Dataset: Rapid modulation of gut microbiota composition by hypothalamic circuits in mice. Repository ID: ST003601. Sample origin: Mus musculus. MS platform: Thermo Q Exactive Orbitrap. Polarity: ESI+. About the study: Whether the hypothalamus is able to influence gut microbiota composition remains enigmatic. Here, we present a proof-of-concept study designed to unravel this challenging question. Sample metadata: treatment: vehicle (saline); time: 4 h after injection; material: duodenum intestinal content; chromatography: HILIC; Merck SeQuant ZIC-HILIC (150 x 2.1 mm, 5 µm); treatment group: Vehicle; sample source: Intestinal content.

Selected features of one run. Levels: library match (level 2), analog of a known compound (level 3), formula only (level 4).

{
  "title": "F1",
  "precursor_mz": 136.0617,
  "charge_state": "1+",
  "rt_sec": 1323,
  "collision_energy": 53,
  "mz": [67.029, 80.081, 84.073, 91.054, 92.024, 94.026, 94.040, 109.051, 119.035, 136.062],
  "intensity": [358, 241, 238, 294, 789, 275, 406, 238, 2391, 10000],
  "label": ["C3H3N2+ loss of C2H3N3", "", "", "", "C4H2N3+ loss of CH4N2", "", "C4H4N3+ loss of CH2N2", "C4H5N4+ loss of HCN", "C5H3N4+ loss of NH3", "precursor"]
}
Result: Ion formula C5H6N5+; adduct and structure open. Likely class: Imidazopyrimidines. Estimated probability 1.00.

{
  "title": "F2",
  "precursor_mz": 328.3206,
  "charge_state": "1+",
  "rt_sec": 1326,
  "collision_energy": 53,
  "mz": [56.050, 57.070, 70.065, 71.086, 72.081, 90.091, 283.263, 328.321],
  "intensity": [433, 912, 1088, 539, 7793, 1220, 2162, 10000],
  "label": ["C3H6N+", "C4H9+", "C4H8N+", "C5H11+", "C4H10N+", "C4H12NO+", "C18H35O2+ loss of C2H7N", "precursor"]
}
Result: C20H42NO2+; most likely C20H41NO2 as [M+H]+. No structure assigned. Likely class: Fatty Acyls. Estimated probability 0.98.
Structure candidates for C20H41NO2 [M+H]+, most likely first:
  2-(dimethylamino)ethyl hexadecanoate, CCCCCCCCCCCCCCCC(=O)OCCN(C)C: 0.16
  1-(dimethylamino)ethyl hexadecanoate, CCCCCCCCCCCCCCCC(=O)OC(C)N(C)C: 0.09
  none of these: 0.75

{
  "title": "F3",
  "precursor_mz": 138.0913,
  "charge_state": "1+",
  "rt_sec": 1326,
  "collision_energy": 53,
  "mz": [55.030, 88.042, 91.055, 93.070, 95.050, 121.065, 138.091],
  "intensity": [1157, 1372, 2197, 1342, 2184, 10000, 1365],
  "label": ["", "", "C7H7+ loss of CH5NO", "C7H9+ loss of CH3NO", "C6H7O+ loss of C2H5N", "C8H9O+ loss of NH3", "precursor"]
}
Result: Ion formula C8H12NO+; adduct and structure open. Likely class: Benzene and substituted derivatives. Estimated probability 1.00.

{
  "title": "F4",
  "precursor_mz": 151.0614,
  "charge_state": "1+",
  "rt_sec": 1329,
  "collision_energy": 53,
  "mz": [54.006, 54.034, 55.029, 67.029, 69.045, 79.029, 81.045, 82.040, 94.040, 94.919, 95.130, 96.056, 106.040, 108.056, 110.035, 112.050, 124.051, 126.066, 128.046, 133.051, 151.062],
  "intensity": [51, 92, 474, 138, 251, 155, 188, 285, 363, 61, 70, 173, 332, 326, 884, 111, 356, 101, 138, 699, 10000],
  "label": ["", "C3H4N+ loss of C3H3N3O", "C2H3N2+ loss of C4H4N2O", "C3H3N2+ loss of C3H4N2O", "C3H5N2+ loss of C3H2N2O", "C4H3N2+ loss of C2H4N2O", "C4H5N2+ loss of C2H2N2O", "C3H4N3+ loss of C3H3NO", "C4H4N3+ loss of C2H3NO", "", "", "C4H6N3+ loss of C2HNO", "C5H4N3+ loss of CH3NO", "C5H6N3+ loss of HNCO", "C4H4N3O+ loss of C2H3N", "C4H6N3O+ loss of C2HN", "C5H6N3O+ loss of HCN", "", "", "C6H5N4+ loss of H2O", "precursor"]
}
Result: Ion formula C6H7N4O+; adduct and structure open. Likely class: Imidazopyrimidines. Estimated probability 1.00.

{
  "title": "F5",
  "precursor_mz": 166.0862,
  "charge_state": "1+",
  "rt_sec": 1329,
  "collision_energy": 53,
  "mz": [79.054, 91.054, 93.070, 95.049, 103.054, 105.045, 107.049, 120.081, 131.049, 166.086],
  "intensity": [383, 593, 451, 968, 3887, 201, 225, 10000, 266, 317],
  "label": ["C6H7+ (piece *c1ccccc1)", "C7H7+ benzyl/tropylium", "C7H9+ (piece *Cc1ccccc1)", "C6H7O+ loss of C3H5NO", "C8H7+ loss of CH5NO2", "", "C7H7O+ loss of C2H5NO", "C8H10N+ phenylalanine immonium", "", "precursor"]
}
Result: [M+H]+, C9H11NO2, c1cccc(CC(N)C(=O)O)c1, Phenylalanine [level 2]. Class: Organic acids and derivatives / Carboxylic acids and derivatives.

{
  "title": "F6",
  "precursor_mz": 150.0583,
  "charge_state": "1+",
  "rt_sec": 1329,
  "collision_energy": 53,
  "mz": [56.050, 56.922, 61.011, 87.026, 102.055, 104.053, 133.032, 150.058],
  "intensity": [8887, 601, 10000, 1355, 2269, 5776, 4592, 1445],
  "label": ["C3H6N+ loss of C2H6O2S", "", "C2H5S+ loss of C3H7NO2", "C4H7S+ loss of CH5NO2", "C4H8NO2+ loss of CH4S", "C4H10NS+ loss of CH2O2", "C5H9O2S+ loss of NH3", "precursor"]
}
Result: C5H11NO2S, seen as [M+H]+. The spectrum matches Methionine, CSCCC(N)C(=O)O (MSI level 2). A positional isomer or stereoisomer could give the same spectrum. Belongs to Organic acids and derivatives / Carboxylic acids and derivatives.

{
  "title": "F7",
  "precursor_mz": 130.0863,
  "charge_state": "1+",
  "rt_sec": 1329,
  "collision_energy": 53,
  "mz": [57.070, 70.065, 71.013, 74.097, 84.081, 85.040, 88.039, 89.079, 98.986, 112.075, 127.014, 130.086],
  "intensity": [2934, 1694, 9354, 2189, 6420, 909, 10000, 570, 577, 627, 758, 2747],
  "label": ["C4H9+ loss of C2H3NO2", "C4H8N+ loss of C2H4O2", "C3H3O2+ loss of C3H9N", "C4H12N+ loss of C2O2", "C5H10N+ loss of CH2O2", "", "C3H6NO2+ loss of C3H6", "", "", "C6H10NO+ loss of H2O", "", "precursor"]
}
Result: C6H12NO2+; most likely C6H11NO2 as [M+H]+. No structure assigned. Likely class: Carboxylic acids and derivatives. Estimated probability 0.96.
Structure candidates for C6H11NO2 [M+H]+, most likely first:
  Pipecolic acid, O=C(O)C1CCCCN1: 0.33
  2-iminohexanoic acid, CCCCC(=N)C(=O)O: 0.04
  none of these: 0.63

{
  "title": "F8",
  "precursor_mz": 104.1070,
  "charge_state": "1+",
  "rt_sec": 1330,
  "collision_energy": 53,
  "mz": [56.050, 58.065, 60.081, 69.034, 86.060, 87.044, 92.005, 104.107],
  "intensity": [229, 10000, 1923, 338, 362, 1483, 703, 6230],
  "label": ["", "C3H8N+ loss of C2H6O", "C3H10N+ loss of C2H4O", "", "", "", "", "precursor"]
}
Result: Ion formula C5H14NO+; adduct and structure open. Likely class: Organonitrogen compounds. Estimated probability 1.00.

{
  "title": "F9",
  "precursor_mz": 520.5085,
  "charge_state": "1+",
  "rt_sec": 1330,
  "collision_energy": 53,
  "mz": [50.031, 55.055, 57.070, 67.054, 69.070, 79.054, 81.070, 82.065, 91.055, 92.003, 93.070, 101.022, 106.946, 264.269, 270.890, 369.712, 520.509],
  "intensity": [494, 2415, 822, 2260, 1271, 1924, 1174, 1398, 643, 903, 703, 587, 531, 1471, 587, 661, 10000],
  "label": ["", "C4H7+", "C4H9+", "C5H7+", "C5H9+", "C6H7+", "C6H9+", "C5H8N+", "C7H7+", "", "C7H9+", "", "", "C18H34N+", "", "", "precursor"]
}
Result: Fragments are those of a ceramide. Mass fits Cer 18:1;O2/16:0, C34H67NO3, as [M+H-H2O]+.

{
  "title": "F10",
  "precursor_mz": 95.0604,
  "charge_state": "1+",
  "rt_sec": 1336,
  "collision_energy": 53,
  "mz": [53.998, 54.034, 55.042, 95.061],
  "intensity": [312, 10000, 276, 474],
  "label": ["", "C3H4N+ loss of C2H3N", "", "precursor"]
}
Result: Ion formula C5H7N2+; adduct and structure open. Estimated probability 1.00.

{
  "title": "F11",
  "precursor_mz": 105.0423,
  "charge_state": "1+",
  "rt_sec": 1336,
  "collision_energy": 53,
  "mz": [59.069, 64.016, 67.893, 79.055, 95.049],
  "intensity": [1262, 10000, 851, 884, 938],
  "label": ["", "C2H3NNa+ loss of C2H3N", "", "", ""]
}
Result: Ion formula C4H6N2Na+; adduct and structure open. Another ion of the same compound would help confirm this. Estimated probability 0.98.

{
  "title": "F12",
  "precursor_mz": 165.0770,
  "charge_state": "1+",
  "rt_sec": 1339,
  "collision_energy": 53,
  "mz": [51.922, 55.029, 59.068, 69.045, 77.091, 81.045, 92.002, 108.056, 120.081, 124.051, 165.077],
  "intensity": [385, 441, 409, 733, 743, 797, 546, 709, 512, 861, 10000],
  "label": ["", "C2H3N2+", "", "C3H5N2+ loss of C4H4N2O", "", "C4H5N2+ loss of C3H4N2O", "C4N2O+•", "C5H6N3+ loss of C2H3NO", "", "C5H6N3O+ loss of C2H3N", "precursor"]
}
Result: Ion formula C7H9N4O+; adduct and structure open. Estimated probability 0.97.
